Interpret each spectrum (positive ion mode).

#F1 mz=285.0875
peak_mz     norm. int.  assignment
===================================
81.0699     74
95.0857     78
97.0650     57
109.1014    56
113.0599    84
121.1012    68
123.0805    258
139.0752    55
165.1273    120
207.1374    77
211.0860    80          C13H11N2O+ loss of C2H2O3
221.1537    68
225.0661    55          C13H9N2O2+ loss of C2H4O2
239.0815    434         C14H11N2O2+ loss of CH2O2
249.1489    62
267.0764    999         C15H11N2O3+ loss of H2O
267.1579    121
285.0871    351         C15H13N2O4+ (precursor)
Likely formula C15H12N2O4 ([M+H]+, ion C15H13N2O4+). It comes off at 4.6 min.

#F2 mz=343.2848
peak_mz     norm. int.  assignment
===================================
81.0700     640         C6H9+
93.0701     369         C7H9+
95.0857     420         C7H11+
107.0858    384         C8H11+
109.1014    496         C8H13+
119.0856    258         C9H11+
121.1013    999         C9H13+
123.1169    805         C9H15+
127.1117    236         C8H15O+
133.1011    250         C10H13+
147.1169    293         C11H15+ loss of C9H24O4
149.1324    340         C11H17+ loss of C9H22O4
189.1636    475
203.1794    248
225.1848    240         C14H25O2+ loss of C6H14O2
289.1802    266
307.1903    271
307.2631    275         C20H35O2+ loss of 2 H2O
Likely formula C20H38O4 ([M+H]+, ion C20H39O4+). It comes off at 4.4 min.

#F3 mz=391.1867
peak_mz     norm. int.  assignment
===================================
69.0335     62          C4H5O+
71.0491     29
81.0336     93          C5H5O+
99.0443     66          C5H7O2+
149.0234    44          C8H5O3+
241.1337    46          C15H17N2O+ loss of C5H10O5
242.1051    165         C14H14N2O2+•
257.1284    933         C15H17N2O2+ loss of C5H10O4
373.1754    357         C20H25N2O5+ loss of H2O
391.1854    999         C20H27N2O6+ (precursor)
Likely formula C20H26N2O6 ([M+H]+, ion C20H27N2O6+). It comes off at 4.5 min.

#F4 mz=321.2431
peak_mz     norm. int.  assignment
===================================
81.0700     745         C6H9+
85.0649     578         C5H9O+
93.0701     575         C7H9+
95.0857     626         C7H11+
105.0702    367         C8H9+
107.0858    631         C8H11+
109.0651    416         C7H9O+
109.1014    636         C8H13+
111.0807    574         C7H11O+
119.0857    453         C9H11+
121.1013    656         C9H13+
123.0806    378         C8H11O+ loss of C12H22O2
125.0962    999         C8H13O+ loss of C12H20O2
133.1011    615         C10H13+ loss of C10H20O3
151.1119    426         C10H15O+ loss of C10H18O2
303.1598    370
303.2324    426         C20H31O2+ loss of H2O
321.2433    921         C20H33O3+ (precursor)
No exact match. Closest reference: FA 18:4 ([M+H]+ 277.2162), shifted by +44.0262 (+C2H4O). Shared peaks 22, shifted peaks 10. That gives C20H32O3 ([M+H]+). The link is tentative. It comes off at 4.8 min.

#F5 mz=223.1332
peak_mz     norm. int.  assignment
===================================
83.0856     468         C6H11+ loss of C7H8O3
95.0858     167         C7H11+ loss of C6H8O3
97.0287     254         C5H5O2+ loss of C8H14O
107.0858    999         C8H11+ loss of C5H8O3
109.1015    131         C8H13+ loss of C5H6O3
119.0857    207         C9H11+ loss of C4H8O3
121.1013    224         C9H13+ loss of C4H6O3
125.0961    859         C8H13O+ loss of C5H6O2
135.1168    165         C10H15+ loss of C3H4O3
137.0960    165         C9H13O+ loss of C4H6O2
147.0804    131         C10H11O+ loss of C3H8O2
159.1168    214         C12H15+ loss of CH2O2 + H2O
163.1117    400         C11H15O+ loss of C2H4O2
165.0909    179         C10H13O2+ loss of C3H6O
177.1273    176         C12H17O+ loss of CH2O2
181.1221    516         C11H17O2+ loss of C2H2O
205.1222    338         C13H17O2+ loss of H2O
223.1331    518         C13H19O3+ (precursor)
Composition C13H19O3+; not identified further. It comes off at 4.5 min.

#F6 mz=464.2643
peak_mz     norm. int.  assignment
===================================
81.0684     79
89.0583     83
111.0425    75
120.0427    92
170.0600    83          C11H8NO+
198.0910    79          C13H12NO+
226.0865    75          C14H12NO2+
232.1334    173         C14H18NO2+
244.0968    246         C14H14NO3+
254.1538    98          C17H20NO+
266.1539    98
280.1176    105         C14H18NO5+ loss of C11H20O2
284.1640    73          C18H22NO2+ loss of C7H16O5
298.1799    101         C19H24NO2+ loss of C6H14O5
410.2321    250         C25H32NO4+ loss of 3 H2O
428.2425    999         C25H34NO5+ loss of 2 H2O
446.2531    673         C25H36NO6+ loss of H2O
464.2637    570         C25H38NO7+ (precursor)
Composition C25H38NO7+; not identified further. It comes off at 4.6 min.

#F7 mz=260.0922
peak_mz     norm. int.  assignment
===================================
97.0650     64          C6H9O+ loss of C8H5NO3
109.0650    48          C7H9O+ loss of C7H5NO3
113.0598    35
121.1013    113
124.0758    153         C7H10NO+ loss of C7H4O3
125.0836    162
169.0859    39
181.1219    98
186.0912    60          C12H12NO+ loss of C2H2O3
207.1391    45
214.0862    449         C13H12NO2+ loss of CH2O2
214.1197    70
225.1483    72
242.0812    999         C14H12NO3+ loss of H2O
260.0920    242         C14H14NO4+ (precursor)
Likely formula C14H13NO4 ([M+H]+, ion C14H14NO4+). It comes off at 4.6 min.

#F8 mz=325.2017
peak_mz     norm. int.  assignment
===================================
69.0699     467         C5H9+
81.0700     999         C6H9+
93.0701     579         C7H9+
95.0857     894         C7H11+
99.0807     455
105.0701    434         C8H9+
107.0858    638         C8H11+
109.0650    501         C7H9O+
109.1014    772         C8H13+
119.0857    540         C9H11+
121.1012    665         C9H13+
123.0805    620         C8H11O+
125.0961    511         C8H13O+
133.1011    410         C10H13+ loss of C8H16O5
137.0959    422         C9H13O+ loss of C9H16O4
289.1792    850         C18H25O3+ loss of 2 H2O
307.1906    762         C18H27O4+ loss of H2O
325.2010    540         C18H29O5+ (precursor)
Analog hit: FA 18:2;O3 | [M+H-H2O]+ | delta +13.9793 | +O -H2. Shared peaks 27, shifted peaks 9. Ion formula C18H29O5+. Likely change: CH2 oxidized to a carbonyl. Treat the relationship as a lead only. It comes off at 4.5 min.

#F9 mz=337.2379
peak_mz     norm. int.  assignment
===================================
69.0698     166         C5H9+
81.0699     227         C6H9+
85.0648     301         C5H9O+
93.0701     219         C7H9+
95.0857     265         C7H11+
97.0650     221         C6H9O+
107.0858    244         C8H11+
109.0650    253         C7H9O+
109.1014    198         C8H13+
111.0806    402         C7H11O+
119.0856    176         C9H11+
121.1012    249         C9H13+
123.0806    225         C8H11O+
125.0961    999         C8H13O+
133.1011    158         C10H13+
147.1166    154         C11H15+ loss of C9H18O4
319.2258    263         C20H31O3+ loss of H2O
337.2376    282         C20H33O4+ (precursor)
Composition C20H33O4+; not identified further. It comes off at 4.6 min.

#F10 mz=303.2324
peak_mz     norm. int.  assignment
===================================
81.0701     370         C6H9+
85.0650     589         C5H9O+
93.0701     494         C7H9+
95.0858     378         C7H11+
107.0859    359         C8H11+ loss of C12H20O2
119.0857    412         C9H11+ loss of C11H20O2
121.1014    354         C9H13+ loss of C11H18O2
125.0962    472         C8H13O+ loss of C12H18O
133.1012    517         C10H13+ loss of C10H18O2
135.1168    317         C10H15+ loss of C10H16O2
151.1118    304         C10H15O+ loss of C10H16O
159.1168    479         C12H15+ loss of C8H16O2
173.1326    386         C13H17+ loss of C7H14O2
175.1481    999         C13H19+ loss of C7H12O2
227.1793    278         C17H23+ loss of C3H8O2
257.1289    575
285.2207    436         C20H29O+ loss of H2O
303.2325    961         C20H31O2+ (precursor)
Composition C20H31O2+; not identified further. It comes off at 4.9 min.

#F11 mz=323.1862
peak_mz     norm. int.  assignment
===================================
81.0700     560         C6H9+
93.0702     603         C7H9+
95.0858     529         C7H11+
97.0651     389         C6H9O+
109.0651    581         C7H9O+
109.1013    424         C8H13+
113.0600    528         C6H9O2+
119.0856    504         C9H11+
121.1013    920         C9H13+
123.0805    521         C8H11O+
123.1170    559         C9H15+
133.1012    390         C10H13+ loss of C8H14O5
151.0753    473         C9H11O2+ loss of C9H16O3
205.1222    882         C13H17O2+ loss of C5H10O3
247.1335    519         C15H19O3+ loss of C3H8O2
287.1640    474         C18H23O3+ loss of 2 H2O
305.1735    517
323.1868    999         C18H27O5+ (precursor)
Likely formula C18H26O5 ([M+H]+, ion C18H27O5+). It comes off at 3.8 min.

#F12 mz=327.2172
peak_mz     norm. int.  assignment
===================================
67.0543     367         C5H7+
69.0699     454         C5H9+
81.0700     780         C6H9+
85.0649     318         C5H9O+
93.0701     596         C7H9+
95.0858     746         C7H11+
97.0651     383         C6H9O+
107.0857    379         C8H11+
109.0651    394         C7H9O+
119.0856    334         C9H11+
121.1012    368         C9H13+
123.0805    740         C8H11O+
125.0960    348         C8H13O+
133.1011    304         C10H13+ loss of C8H18O5
273.1849    520         C18H25O2+ loss of 3 H2O
291.1953    999         C18H27O3+ loss of 2 H2O
309.2059    681         C18H29O4+ loss of H2O
327.2154    390         C18H31O5+ (precursor)
Composition C18H31O5+; not identified further. It comes off at 4.4 min.

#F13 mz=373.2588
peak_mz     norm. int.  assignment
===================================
81.0700     836         C6H9+
93.0701     425         C7H9+
95.0494     999         C6H7O+
95.0858     649         C7H11+
97.0652     407         C6H9O+
107.0859    530         C8H11+
109.0650    449         C7H9O+
109.1014    478         C8H13+
111.0806    401         C7H11O+
119.0856    413         C9H11+
121.1012    723         C9H13+
135.1168    443         C10H15+
167.1067    432         C10H15O2+
187.1479    402         C14H19+ loss of C6H18O6
265.1794    469
319.2273    720         C20H31O3+ loss of 3 H2O
337.2382    744         C20H33O4+ loss of 2 H2O
355.2484    523         C20H35O5+ loss of H2O
Likely formula C20H36O6 ([M+H]+, ion C20H37O6+). It comes off at 4.6 min.

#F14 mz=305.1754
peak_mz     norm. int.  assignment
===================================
81.0700     384         C6H9+
85.0286     183         C4H5O2+
93.0700     288         C7H9+
95.0857     399         C7H11+
107.0858    260         C8H11+ loss of C10H14O4
109.0650    272         C7H9O+ loss of C11H16O3
109.1014    251         C8H13+ loss of C10H12O4
111.0806    212         C7H11O+ loss of C11H14O3
119.0856    244         C9H11+ loss of C9H14O4
121.1013    308         C9H13+ loss of C9H12O4
123.0806    175         C8H11O+ loss of C10H14O3
135.0805    179         C9H11O+ loss of C9H14O3
147.0805    659         C10H11O+ loss of C8H14O3
163.0753    175         C10H11O2+ loss of C8H14O2
203.1430    362         C14H19O+ loss of C4H6O3
269.1542    172         C18H21O2+ loss of 2 H2O
287.1643    999         C18H23O3+ loss of H2O
305.1753    830         C18H25O4+ (precursor)
Composition C18H25O4+; not identified further. It comes off at 4.8 min.

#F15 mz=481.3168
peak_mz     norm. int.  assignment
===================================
73.0284     36
81.0700     43          C6H9+
87.0442     119         C4H7O2+
89.0599     999
99.0807     91          C6H11O+
131.0703    39
133.0859    651
143.1068    53          C8H15O2+
177.1119    189
187.1330    31
195.1227    36
239.1490    48          C10H23O6+
283.1754    37
327.2014    32
464.2896    79
Level 4: C27H45O7+. It comes off at 4.4 min.

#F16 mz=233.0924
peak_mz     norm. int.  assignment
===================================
81.0700     120         C6H9+ loss of C6H4N2O3
85.0285     195         C4H5O2+ loss of C8H8N2O
95.0858     119
105.0701    168         C8H9+ loss of C4H4N2O3
119.0856    132         C9H11+ loss of C3H2N2O3
131.0855    145         C10H11+ loss of C2H2N2O3
145.1013    180         C11H13+ loss of CN2O3
156.1021    120
157.1011    179
173.0961    155
173.1323    188
175.1117    251
187.0865    243         C11H11N2O+ loss of CH2O2
187.1480    138
189.1021    999         C11H13N2O+ loss of CO2
205.0972    379         C11H13N2O2+ loss of CO
215.1432    239
233.0933    721         C12H13N2O3+ (precursor)
Likely formula C12H12N2O3 ([M+H]+, ion C12H13N2O3+). It comes off at 4.6 min.

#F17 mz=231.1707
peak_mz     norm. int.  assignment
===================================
67.0542     47          C5H7+ loss of C6H16N2O3
69.0699     52          C5H9+ loss of C6H14N2O3
81.0700     106         C6H9+ loss of C5H14N2O3
83.0856     31
109.1014    33
123.1169    100         C9H15+ loss of C2H8N2O3
128.1434    629         C8H18N+ loss of C3H5NO3
140.1433    69          C9H18N+ loss of C2H5NO3
141.1272    33
151.1117    52          C10H15O+ loss of CH8N2O2
158.1539    999         C9H20NO+ loss of C2H3NO2
168.1382    75          C10H18NO+ loss of CH5NO2
186.1486    861         C10H20NO2+ loss of CH3NO
203.1754    114         C10H23N2O2+ loss of CO
213.1596    819         C11H21N2O2+ loss of H2O
231.1731    33          C11H23N2O3+ (precursor)
Likely formula C11H22N2O3 ([M+H]+, ion C11H23N2O3+). It comes off at 4.7 min.

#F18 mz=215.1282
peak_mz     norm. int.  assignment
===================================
55.0545     67          C4H7+ loss of C7H12O4
57.0337     77          C3H5O+ loss of C8H14O3
59.0493     78          C3H7O+ loss of C8H12O3
67.0542     41          C5H7+ loss of C6H12O4
69.0698     94          C5H9+ loss of C6H10O4
79.0543     87          C6H7+ loss of C5H12O4
95.0857     156         C7H11+ loss of C4H8O4
97.0650     999         C6H9O+ loss of C5H10O3
99.0443     342         C5H7O2+ loss of C6H12O2
101.0600    129         C5H9O2+ loss of C6H10O2
109.1015    69          C8H13+ loss of C3H6O4
115.0755    48          C6H11O2+ loss of C5H8O2
123.0805    115         C8H11O+ loss of C3H8O3
137.0958    43          C9H13O+ loss of C2H6O3
Likely formula C11H18O4 ([M+H]+, ion C11H19O4+). It comes off at 4.7 min.

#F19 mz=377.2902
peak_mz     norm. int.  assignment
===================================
69.0699     328         C5H9+
81.0700     999         C6H9+
85.0649     675         C5H9O+
93.0701     522         C7H9+
95.0858     638         C7H11+
99.0807     769         C6H11O+
107.0858    468         C8H11+
109.1014    689         C8H13+
119.0857    366         C9H11+
121.1013    461         C9H13+
123.1169    320         C9H15+
133.1011    393         C10H13+
135.1167    421         C10H15+
147.1168    306         C11H15+
149.1325    301         C11H17+
159.1168    303         C12H15+
195.1378    466         C12H19O2+ loss of C8H22O4
323.2585    289         C20H35O3+ loss of 3 H2O
Ion formula probably C20H41O6+. It comes off at 4.3 min.

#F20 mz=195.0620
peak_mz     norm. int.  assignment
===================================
72.0808     265         C4H10N+ loss of C2H5NOS2
89.0599     156
93.0701     179
106.9987    999         C3H7S2+ loss of C3H8N2O
107.0858    110
109.9589    357
111.0807    131
118.0323    335         C4H8NOS+ loss of C2H7NS
122.0966    112
124.0250    308         C3H10NS2+ loss of C3H5NO
135.0804    179
137.0961    129
147.0587    683         C5H11N2OS+ loss of CH4S
149.0962    120
153.0910    172
154.0946    101
178.0353    137         C6H12NOS2+ loss of NH3
195.0621    445         C6H15N2OS2+ (precursor)
Likely formula C6H14N2OS2 ([M+H]+, ion C6H15N2OS2+). It comes off at 3.9 min.
Possible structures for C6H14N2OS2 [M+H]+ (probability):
  0.21 CSSCCNC(=O)CCN (in silico)
  0.79 not listed

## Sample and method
Source given for the study: Cyanobacteria
Acquired on: Q Exactive
Study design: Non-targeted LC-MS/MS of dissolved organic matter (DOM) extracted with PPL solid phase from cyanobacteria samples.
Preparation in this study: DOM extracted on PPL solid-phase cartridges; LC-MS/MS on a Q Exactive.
Material: dissolved organic matter PPL extract
Extract: PPL solid phase extraction
Study: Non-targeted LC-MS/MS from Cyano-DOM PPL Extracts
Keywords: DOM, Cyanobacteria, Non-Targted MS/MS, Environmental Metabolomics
